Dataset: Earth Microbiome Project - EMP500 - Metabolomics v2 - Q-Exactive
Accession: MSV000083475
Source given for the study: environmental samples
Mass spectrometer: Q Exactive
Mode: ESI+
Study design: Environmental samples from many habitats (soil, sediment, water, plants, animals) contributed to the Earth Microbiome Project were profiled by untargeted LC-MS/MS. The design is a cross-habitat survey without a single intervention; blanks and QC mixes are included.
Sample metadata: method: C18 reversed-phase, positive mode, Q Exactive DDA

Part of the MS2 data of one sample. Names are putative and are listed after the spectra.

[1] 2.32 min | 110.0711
[56.050, 4%] [C3H6N+ loss of C2H2N2] [67.055, 2%] [68.050, 9%] [C4H6N+ loss of CH2N2] [68.058, 3%] [68.943, 1%]
[69.045, 56%] [C3H5N2+ loss of C2H3N] [82.073, 2%] [83.060, 18%] [C4H7N2+ loss of HCN] [87.004, 3%] [93.045, 5%] [C5H5N2+ loss of NH3]
[93.070, 1%] [100.024, 1%] [105.003, 2%] [110.071, 100%] [C5H8N3+ precursor]
[2] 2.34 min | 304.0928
[69.045, 4%] [C3H5N2+] [86.096, 1%] [110.071, 94%] [C5H8N3+] [135.044, 4%] [136.050, 100%] [C6H6N3O+]
[138.066, 99%] [C6H8N3O+] [258.087, 62%] [C13H12N3O3+ loss of CH2O2] [260.103, 69%] [C13H14N3O3+ loss of CO2] [304.093, 10%] [C14H14N3O5+ precursor]
[3] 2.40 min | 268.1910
[67.055, 16%] [C5H7+] [70.065, 20%] [C4H8N+] [79.054, 15%] [C6H7+] [81.070, 18%] [C6H9+] [84.081, 18%] [C5H10N+]
[86.096, 13%] [C5H12N+] [91.054, 18%] [C7H7+] [93.070, 15%] [C7H9+] [95.085, 15%] [C7H11+] [105.070, 13%] [C8H9+]
[110.071, 20%] [120.081, 11%] [C8H10N+] [250.180, 33%] [C15H24NO2+ loss of H2O] [268.191, 100%] [C15H26NO3+ precursor]
[4] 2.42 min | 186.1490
[56.050, 6%] [C3H6N+] [67.055, 25%] [C5H7+] [81.070, 52%] [C6H9+] [91.054, 14%] [C7H7+ loss of C3H13NO2] [95.085, 9%] [C7H11+ loss of C3H9NO2]
[109.101, 6%] [C8H13+ loss of C2H7NO2] [123.117, 15%] [C9H15+ loss of CH5NO2] [124.112, 15%] [C8H14N+ loss of C2H6O2] [133.101, 11%] [C10H13+ loss of 2 H2O + NH3] [140.143, 15%] [C9H18N+ loss of CH2O2]
[150.128, 11%] [C10H16N+ loss of 2 H2O] [151.112, 7%] [C10H15O+ loss of H2O + NH3] [168.138, 100%] [C10H18NO+ loss of H2O] [186.149, 23%] [C10H20NO2+ precursor]
[5] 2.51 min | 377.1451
[57.034, 9%] [C3H5O+] [69.034, 13%] [C4H5O+] [71.049, 5%] [C4H7O+] [81.034, 4%] [C5H5O+] [99.044, 8%] [C5H7O2+]
[166.072, 6%] [172.087, 9%] [C10H10N3+] [200.082, 3%] [C11H10N3O+] [216.077, 6%] [C11H10N3O2+] [241.117, 5%]
[242.120, 6%] [243.088, 100%] [C12H11N4O2+ (*n1c2nc(=O)[nH]c(=O)c-2nc2cc(C)c(C)cc21)] [359.135, 5%] [C17H19N4O5+ loss of H2O] [377.145, 93%] [C17H21N4O6+ precursor]
[6] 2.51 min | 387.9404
[60.056, 75%] [80.050, 2%] [171.055, 2%] [227.070, 1%] [229.096, 3%]
[248.965, 2%] [249.974, 10%] [265.992, 3%] [267.001, 3%] [308.014, 7%] [C11H11BrN5O+ loss of HBr]
[309.022, 11%] [C11H12BrN5O+•] [328.892, 100%] [C10H7Br2N2O+ loss of CH5N3] [387.940, 13%] [C11H12Br2N5O+ precursor]
[7] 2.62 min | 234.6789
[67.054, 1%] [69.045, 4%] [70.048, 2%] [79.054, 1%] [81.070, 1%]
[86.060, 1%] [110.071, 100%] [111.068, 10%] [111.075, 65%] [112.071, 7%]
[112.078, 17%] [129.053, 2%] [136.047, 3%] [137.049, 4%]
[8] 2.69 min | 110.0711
[55.055, 2%] [56.050, 5%] [C3H6N+ loss of C2H2N2] [67.055, 9%] [68.050, 9%] [C4H6N+ loss of CH2N2] [68.058, 13%]
[69.045, 61%] [C3H5N2+ loss of C2H3N] [79.054, 2%] [81.070, 2%] [82.073, 6%] [83.060, 20%] [C4H7N2+ loss of HCN]
[91.054, 3%] [93.045, 5%] [C5H5N2+ loss of NH3] [93.070, 3%] [110.071, 100%] [C5H8N3+ precursor]
[9] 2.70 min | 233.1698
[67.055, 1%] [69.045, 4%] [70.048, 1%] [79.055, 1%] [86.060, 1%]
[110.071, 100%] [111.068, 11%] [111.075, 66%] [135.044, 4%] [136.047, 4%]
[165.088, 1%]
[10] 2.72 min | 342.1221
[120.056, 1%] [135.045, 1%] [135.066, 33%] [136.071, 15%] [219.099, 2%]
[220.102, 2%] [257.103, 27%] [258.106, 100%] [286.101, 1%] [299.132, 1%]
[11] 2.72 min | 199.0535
[67.055, 6%] [C5H7+] [79.054, 4%] [C6H7+] [81.070, 7%] [C6H9+] [86.097, 4%] [91.054, 7%] [C7H7+]
[93.070, 4%] [C7H9+] [105.070, 4%] [C8H9+ loss of H2N2O2S] [112.021, 8%] [C5H6NS+ loss of C3H5NO2] [129.070, 4%] [143.086, 4%]
[153.048, 7%] [C7H9N2S+ loss of CH2O2] [155.064, 10%] [C7H11N2S+ loss of CO2] [181.043, 32%] [C8H9N2OS+ loss of H2O] [199.053, 100%] [C8H11N2O2S+ precursor]
[12] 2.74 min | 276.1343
[122.071, 3%] [124.087, 100%] [C6H10N3+] [135.044, 2%] [154.097, 15%] [C7H12N3O+] [161.060, 2%]
[186.102, 2%] [216.113, 3%] [242.092, 1%] [244.108, 70%] [C13H14N3O2+ loss of CH4O] [276.134, 92%] [C14H18N3O3+ precursor]
[13] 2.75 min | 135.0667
[67.029, 42%] [C3H3N2+ loss of C3H4N2] [68.025, 3%] [68.050, 4%] [C4H6N+ loss of C2HN3] [77.039, 1%] [79.054, 3%]
[81.045, 1%] [85.040, 1%] [93.070, 1%] [94.040, 18%] [C4H4N3+ loss of C2H3N] [95.049, 1%]
[105.033, 1%] [107.085, 1%] [108.055, 1%] [135.066, 100%] [C6H7N4+ precursor]
[14] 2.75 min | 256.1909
[67.055, 17%] [C5H7+] [79.054, 12%] [C6H7+] [81.070, 24%] [C6H9+] [91.054, 9%] [C7H7+] [93.070, 15%] [C7H9+]
[95.085, 23%] [C7H11+] [105.070, 10%] [C8H9+] [107.049, 16%] [C7H7O+] [109.101, 9%] [C8H13+] [119.085, 10%] [C9H11+]
[121.101, 8%] [C9H13+] [220.170, 9%] [C14H22NO+ loss of 2 H2O] [238.180, 47%] [C14H24NO2+ loss of H2O] [256.191, 100%] [C14H26NO3+ precursor]
[15] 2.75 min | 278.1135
[57.045, 6%] [C2H5N2+] [135.044, 2%] [142.061, 2%] [160.039, 4%] [C9H6NO2+] [162.055, 1%]
[188.082, 5%] [C10H10N3O+ loss of C3H6O3] [194.081, 9%] [C10H12NO3+ loss of C3H4N2O] [201.066, 1%] [216.077, 10%] [C11H10N3O2+ loss of C2H6O2] [246.087, 100%] [C12H12N3O3+ loss of CH4O]
[278.113, 10%] [C13H16N3O4+ precursor]
[16] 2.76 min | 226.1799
[67.055, 85%] [C5H7+] [79.054, 77%] [C6H7+] [81.070, 76%] [C6H9+] [86.060, 42%] [91.054, 73%] [C7H7+]
[93.070, 71%] [C7H9+] [95.085, 68%] [C7H11+] [105.070, 38%] [C8H9+] [107.085, 45%] [C8H11+] [119.085, 31%] [C9H11+]
[131.086, 29%] [C10H11+ loss of C3H13NO2] [154.086, 30%] [C8H12NO2+ loss of C5H12] [208.169, 37%] [C13H22NO+ loss of H2O] [226.180, 100%] [C13H24NO2+ precursor]
[17] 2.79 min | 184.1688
[55.018, 3%] [C3H3O+] [55.055, 9%] [C4H7+] [67.055, 9%] [C5H7+] [69.070, 12%] [C5H9+] [79.054, 4%] [C6H7+]
[81.070, 17%] [C6H9+] [83.086, 12%] [C6H11+] [93.070, 8%] [C7H9+ loss of C4H13NO] [95.086, 5%] [C7H11+ loss of C4H11NO] [97.065, 2%] [C6H9O+ loss of C5H13N]
[97.101, 2%] [C7H13+ loss of C4H9NO] [107.085, 7%] [C8H11+ loss of C3H11NO] [121.101, 3%] [C9H13+ loss of C2H9NO] [184.169, 100%] [C11H22NO+ precursor]
[18] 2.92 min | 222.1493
[67.055, 48%] [C5H7+] [70.065, 17%] [C4H8N+] [79.054, 51%] [C6H7+] [81.070, 60%] [C6H9+] [91.054, 100%] [C7H7+]
[93.070, 51%] [C7H9+] [105.070, 46%] [C8H9+] [107.049, 21%] [C7H7O+] [117.070, 68%] [C9H9+] [119.086, 57%] [C9H11+]
[131.085, 50%] [C10H11+ loss of C3H9NO2] [145.065, 21%] [C10H9O+ loss of C3H11NO] [145.101, 25%] [C11H13+ loss of C2H7NO2] [159.117, 41%] [C12H15+ loss of CH5NO2]
[19] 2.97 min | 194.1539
[55.055, 3%] [56.050, 3%] [67.055, 6%] [C5H7+] [79.054, 6%] [C6H7+] [81.070, 8%] [C6H9+]
[91.054, 2%] [93.070, 6%] [C7H9+] [95.049, 2%] [95.086, 15%] [C7H11+ loss of C5H9NO] [107.049, 100%] [C7H7O+ loss of C5H13N]
[107.085, 3%] [121.065, 2%] [159.117, 3%] [194.154, 42%] [C12H20NO+ precursor]
[20] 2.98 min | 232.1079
[69.045, 3%] [91.054, 1%] [110.071, 100%] [C5H8N3+] [135.044, 12%] [C8H7O2+ loss of C4H7N3] [214.216, 2%]
[232.108, 67%] [C12H14N3O2+ precursor]

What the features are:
1 (110.0711): The ion is C5H8N3+.
2 (304.0928): Ion C14H14N3O5+, likely [M+H]+ of C14H13N3O5; structure open.
3 (268.1910): The ion is C15H26NO3+. Estimated probability 0.93.
4 (186.1490): Ion C10H20NO2+, likely [M+H]+ of C10H19NO2; structure open. Estimated probability 0.93.
5 (377.1451): [M+H]+ of Riboflavin (C17H20N4O6); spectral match. Cc1cc2nc3c(=O)[nH]c(=O)nc-3n(CC(O)C(O)C(O)CO)c2cc1C
6 (387.9404): Ion C11H12Br2N5O+, likely [M+H]+ of C11H11Br2N5O; structure open. Class: Carboxylic acids and derivatives. Estimated probability 0.97.
Structure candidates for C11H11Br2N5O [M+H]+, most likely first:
  cylindradine A, NC1=NC2c3[nH]c(Br)c(Br)c3C(=O)N3CCCC23N1, p=0.17
  Dibromoisophakellin, N=C1NC2c3c([nH]c(Br)c3Br)C(=O)N3CCCC23N1, p=0.13
  Dibromophakellin - CASMI2016 Category 1 - Challenge 6, NC1=NC2n3c(cc(Br)c3Br)C(=O)N3CCCC23N1, p=0.06
  other, p=0.64
7 (234.6789): Unassigned.
8 (110.0711): The ion is C5H8N3+. Estimated probability 1.00.
9 (233.1698): Unassigned.
10 (342.1221): No confident match or formula.
11 (199.0535): Level 4: C8H10N2O2S | [M+H]+.
12 (276.1343): Ion C14H18N3O3+, likely [M+H]+ of C14H17N3O3; structure open. Estimated probability 0.94.
13 (135.0667): The ion is C6H7N4+.
14 (256.1909): The ion is C14H26NO3+.
15 (278.1135): Ion C13H16N3O4+, likely [M+H]+ of C13H15N3O4; structure open. Estimated probability 0.99.
16 (226.1799): The ion is C13H24NO2+. Estimated probability 0.99.
17 (184.1688): The ion is C11H22NO+.
18 (222.1493): Best ion formula, uncertain: C13H20NO2+. Estimated probability 0.76.
19 (194.1539): The ion is C12H20NO+.
20 (232.1079): Ion C12H14N3O2+, likely [M+H]+ of C12H13N3O2; structure open.
Structure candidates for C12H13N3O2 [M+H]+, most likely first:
  Preclathridine A, Cn1cc(Cc2ccc3c(c2)OCO3)nc1N, p=0.22
  4-(1,3-benzodioxol-5-ylmethyl)-5-methyl-1H-imidazol-2-amine, Cc1[nH]c(N)nc1Cc1ccc2c(c1)OCO2, p=0.22
  other, p=0.56
